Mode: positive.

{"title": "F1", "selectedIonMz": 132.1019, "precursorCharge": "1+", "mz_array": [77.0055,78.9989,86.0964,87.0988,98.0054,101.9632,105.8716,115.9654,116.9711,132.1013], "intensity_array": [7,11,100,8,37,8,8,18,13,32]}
Likely formula C6H13NO2 ([M+H]+, ion C6H14NO2+). Confidence 0.94. Retention 7.3 min.
Peaks:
  m/z 132.1013 C6H14NO2+ precursor
  m/z 86.0964 C5H12N+
Structure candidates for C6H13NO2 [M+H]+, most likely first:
  0.50 Leucine, CC(C)CC(N)C(=O)O
  0.07 Isoleucine, CCC(C)C(N)C(=O)O
  0.43 none of these

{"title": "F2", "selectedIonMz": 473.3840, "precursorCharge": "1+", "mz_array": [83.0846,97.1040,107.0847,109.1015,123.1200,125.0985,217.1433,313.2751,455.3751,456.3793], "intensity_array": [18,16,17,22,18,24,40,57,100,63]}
Tentative composition C27H53O6+. Confidence 0.57. Retention 7.5 min.
Peaks:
  m/z 455.3751 C27H51O5+
  m/z 313.2751 C19H37O3+
  m/z 217.1433 C11H21O4+
  m/z 109.1015 C8H13+
  m/z 107.0847 C8H11+
  m/z 83.0846 C6H11+

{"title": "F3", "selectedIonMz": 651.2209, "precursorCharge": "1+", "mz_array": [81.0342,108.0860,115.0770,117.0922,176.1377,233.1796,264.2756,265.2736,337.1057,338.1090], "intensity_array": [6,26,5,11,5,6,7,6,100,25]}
Composition C36H36NaO10+; not identified further. Confidence 0.96. Retention 7.6 min.
Peaks:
  m/z 81.0342 C5H5O+

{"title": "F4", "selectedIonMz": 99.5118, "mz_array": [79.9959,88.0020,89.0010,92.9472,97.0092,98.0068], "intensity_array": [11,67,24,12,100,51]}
No annotation. Retention 8.1 min.

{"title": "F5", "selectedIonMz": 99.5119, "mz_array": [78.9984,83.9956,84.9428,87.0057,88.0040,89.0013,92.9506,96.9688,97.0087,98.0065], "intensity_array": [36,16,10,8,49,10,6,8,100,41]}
Unknown. Retention 8.6 min.

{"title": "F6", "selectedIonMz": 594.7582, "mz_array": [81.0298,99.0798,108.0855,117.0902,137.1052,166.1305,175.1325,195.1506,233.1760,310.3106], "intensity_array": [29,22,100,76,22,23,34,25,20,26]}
Not annotated. Retention 9.3 min.

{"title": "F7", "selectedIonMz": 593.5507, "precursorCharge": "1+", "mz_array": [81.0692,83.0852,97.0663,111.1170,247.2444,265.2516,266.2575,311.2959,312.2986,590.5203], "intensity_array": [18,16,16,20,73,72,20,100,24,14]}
Composition C38H73O4+; not identified further. Confidence 0.99. Retention 9.9 min.
Peaks:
  m/z 311.2959 C20H39O2+
  m/z 265.2516 C18H33O+
  m/z 111.1170 C8H15+
  m/z 83.0852 C6H11+
  m/z 81.0692 C6H9+

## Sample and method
Organism or sample type: Homo sapiens
Acquired on: maXis
Study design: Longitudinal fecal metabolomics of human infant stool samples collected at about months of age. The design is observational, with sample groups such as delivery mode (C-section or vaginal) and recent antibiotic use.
This injection: treatment: antibiotic use within <6 months; clinical group: vaginal birth; material: stool; extract: 90% EtOH
Project: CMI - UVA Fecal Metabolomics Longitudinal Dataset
